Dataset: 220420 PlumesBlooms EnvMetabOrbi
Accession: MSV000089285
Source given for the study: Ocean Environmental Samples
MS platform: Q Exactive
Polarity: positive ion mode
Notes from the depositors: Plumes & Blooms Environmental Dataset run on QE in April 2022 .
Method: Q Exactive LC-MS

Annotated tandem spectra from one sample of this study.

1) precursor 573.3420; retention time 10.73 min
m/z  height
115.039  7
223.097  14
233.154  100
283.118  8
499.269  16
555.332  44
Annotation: Tentative composition C33H49O8+.
Peak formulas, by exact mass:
555.332 C33H47O7+
499.269 C29H39O7+
283.118 C14H19O6+
233.154 C15H21O2+
223.097 C12H15O4+
115.039 C5H7O3+

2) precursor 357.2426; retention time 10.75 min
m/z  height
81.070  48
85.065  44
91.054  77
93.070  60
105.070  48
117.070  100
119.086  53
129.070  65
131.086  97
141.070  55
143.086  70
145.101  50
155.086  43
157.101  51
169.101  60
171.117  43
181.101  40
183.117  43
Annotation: Composition C23H33O3+; not identified further.
Peak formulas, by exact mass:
183.117 C14H15+
181.101 C14H13+
171.117 C13H15+
169.101 C13H13+
157.101 C12H13+
155.086 C12H11+
145.101 C11H13+
143.086 C11H11+
141.070 C11H9+
131.086 C10H11+
129.070 C10H9+
119.086 C9H11+
117.070 C9H9+
105.070 C8H9+
93.070 C7H9+
91.054 C7H7+
85.065 C5H9O+
81.070 C6H9+

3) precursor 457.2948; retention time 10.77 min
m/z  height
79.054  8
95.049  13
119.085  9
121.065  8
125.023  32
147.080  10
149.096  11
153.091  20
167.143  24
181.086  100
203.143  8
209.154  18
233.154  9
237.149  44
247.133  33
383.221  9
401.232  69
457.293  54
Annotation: Composition C28H41O5+; not identified further.
Peak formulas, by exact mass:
457.293 precursor
401.232 C24H33O5+
383.221 C24H31O4+
247.133 C15H19O3+
237.149 C14H21O3+
233.154 C15H21O2+
209.154 C13H21O2+
203.143 C14H19O+
181.086 C10H13O3+
167.143 C11H19O+
153.091 C9H13O2+
149.096 C10H13O+
147.080 C10H11O+
125.023 C6H5O3+
121.065 C8H9O+
119.085 C9H11+
95.049 C6H7O+
79.054 C6H7+

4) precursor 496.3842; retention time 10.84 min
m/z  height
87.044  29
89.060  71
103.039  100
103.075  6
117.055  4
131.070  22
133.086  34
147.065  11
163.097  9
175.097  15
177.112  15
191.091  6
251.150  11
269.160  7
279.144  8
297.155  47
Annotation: Likely formula C25H50O8 ([M+NH4]+, ion C25H54NO8+). Class: Carboxylic acids and derivatives.
Peak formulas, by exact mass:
297.155 C12H25O8+
269.160 C11H25O7+
251.150 C11H23O6+
191.091 C8H15O5+
177.112 C8H17O4+
175.097 C8H15O4+
163.097 C7H15O4+
147.065 C6H11O4+
133.086 C6H13O3+
131.070 C6H11O3+
117.055 C5H9O3+
103.075 C5H11O2+
103.039 C4H7O3+
89.060 C4H9O2+
87.044 C4H7O2+

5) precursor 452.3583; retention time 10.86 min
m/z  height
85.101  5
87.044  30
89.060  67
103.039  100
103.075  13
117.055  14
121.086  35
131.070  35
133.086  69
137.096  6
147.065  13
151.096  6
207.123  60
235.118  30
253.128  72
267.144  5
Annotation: Likely formula C23H46O7 ([M+NH4]+, ion C23H50NO7+). Class: Carboxylic acids and derivatives.
Peak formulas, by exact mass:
267.144 C11H23O7+
253.128 C10H21O7+
235.118 C10H19O6+
207.123 C9H19O5+
151.096 C6H15O4+
147.065 C6H11O4+
137.096 C9H13O+
133.086 C6H13O3+
131.070 C6H11O3+
121.086 C5H13O3+
117.055 C5H9O3+
103.075 C5H11O2+
103.039 C4H7O3+
89.060 C4H9O2+
87.044 C4H7O2+
85.101 C6H13+

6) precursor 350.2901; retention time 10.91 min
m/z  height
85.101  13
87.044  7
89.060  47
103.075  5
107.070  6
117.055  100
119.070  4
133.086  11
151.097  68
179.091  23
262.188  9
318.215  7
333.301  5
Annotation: Likely formula C18H36O5 ([M+NH4]+, ion C18H40NO5+). Class: Carboxylic acids and derivatives.
Peak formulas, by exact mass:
179.091 C7H15O5+
151.097 C6H15O4+
119.070 C5H11O3+
117.055 C5H9O3+
107.070 C4H11O3+
103.075 C5H11O2+
87.044 C4H7O2+
85.101 C6H13+
Structure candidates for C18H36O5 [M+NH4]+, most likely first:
CCCCCCCCCCCOCCOCCOCC(=O)OC (in silico), p=0.08
CCCCCCCCCCCOCCOCCOCCOC=O (in silico), p=0.04
other, p=0.88

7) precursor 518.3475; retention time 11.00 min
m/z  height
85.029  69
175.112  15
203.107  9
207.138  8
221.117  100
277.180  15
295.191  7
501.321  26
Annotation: Likely formula C30H44O6 ([M+NH4]+, ion C30H48NO6+).
Peak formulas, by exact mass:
501.321 C30H45O6+
295.191 C17H27O4+
277.180 C17H25O3+
221.117 C13H17O3+
207.138 C13H19O2+
203.107 C13H15O2+
175.112 C12H15O+
85.029 C4H5O2+

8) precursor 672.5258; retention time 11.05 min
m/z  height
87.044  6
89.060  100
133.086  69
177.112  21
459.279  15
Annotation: Likely formula C34H70O11 ([M+NH4]+, ion C34H74NO11+). Class: Organooxygen compounds.
Peak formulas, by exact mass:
459.279 C20H43O11+
177.112 C8H17O4+
133.086 C6H13O3+
89.060 C4H9O2+
87.044 C4H7O2+
Structure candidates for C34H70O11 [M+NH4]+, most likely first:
CCCCCCCCCCCCCCOCCOCCOCCOCCOCCOCCOCCOCCOCCOCCO, p=0.28
CCCCCCCCCCCCC(C)OCCOCCOCCOCCOCCOCCOCCOCCOCCOCCO (in silico), p=0.05
other, p=0.67

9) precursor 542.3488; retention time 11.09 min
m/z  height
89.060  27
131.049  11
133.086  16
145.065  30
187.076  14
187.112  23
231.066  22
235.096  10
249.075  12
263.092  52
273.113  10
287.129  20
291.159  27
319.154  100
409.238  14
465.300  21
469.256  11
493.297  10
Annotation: Likely formula C32H44O6 ([M+NH4]+, ion C32H48NO6+).
Peak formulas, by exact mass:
465.300 C30H41O4+
409.238 C26H33O4+
319.154 C18H23O5+
291.159 C17H23O4+
287.129 C17H19O4+
273.113 C16H17O4+
263.092 C14H15O5+
249.075 C13H13O5+
235.096 C13H15O4+
231.066 C13H11O4+
187.112 C13H15O+
187.076 C12H11O2+
145.065 C10H9O+
131.049 C9H7O+

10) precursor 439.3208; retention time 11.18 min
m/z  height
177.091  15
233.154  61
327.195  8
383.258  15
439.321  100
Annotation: Composition C29H43O3+; not identified further.
Peak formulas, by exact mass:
439.321 precursor
383.258 C25H35O3+
327.195 C21H27O3+
233.154 C15H21O2+
177.091 C11H13O2+

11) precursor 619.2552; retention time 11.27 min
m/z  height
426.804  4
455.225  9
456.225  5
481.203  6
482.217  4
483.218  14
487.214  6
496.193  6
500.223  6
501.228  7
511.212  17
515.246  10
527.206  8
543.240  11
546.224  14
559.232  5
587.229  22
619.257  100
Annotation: Likely formula C36H34N4O6 ([M+H]+, ion C36H35N4O6+). Class: Tetrapyrroles and derivatives.
Peak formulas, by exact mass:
619.257 precursor
587.229 C35H31N4O5+
543.240 C34H31N4O3+
527.206 C30H29N3O6+•
515.246 C35H33NO3+•
500.223 C34H30NO3+
487.214 C31H27N4O2+
483.218 C32H27N4O+
481.203 C32H25N4O+
455.225 C33H29NO+•

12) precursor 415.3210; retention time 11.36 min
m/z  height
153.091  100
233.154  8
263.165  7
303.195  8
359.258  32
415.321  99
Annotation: Tentative composition C27H43O3+.
Peak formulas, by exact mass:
415.321 precursor
359.258 C23H35O3+
303.195 C19H27O3+
263.165 C16H23O3+
233.154 C15H21O2+
153.091 C9H13O2+

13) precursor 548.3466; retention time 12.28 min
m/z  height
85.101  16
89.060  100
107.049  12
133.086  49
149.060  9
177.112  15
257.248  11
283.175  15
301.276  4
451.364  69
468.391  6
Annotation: Likely formula C24H50O10S ([M+NH4]+, ion C24H54NO10S+). Class: Organic sulfuric acids and derivatives.
Peak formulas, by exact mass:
451.364 C24H51O7+
283.175 C12H27O7+
257.248 C16H33O2+
177.112 C8H17O4+
149.060 C9H9O2+
133.086 C6H13O3+
107.049 C7H7O+
89.060 C4H9O2+
85.101 C6H13+
Structure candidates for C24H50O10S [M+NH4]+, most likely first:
CCCCCCCCCCCCOCCOCCOCCOCCOCCOCCOS(=O)(=O)O, p=0.30
other, p=0.70
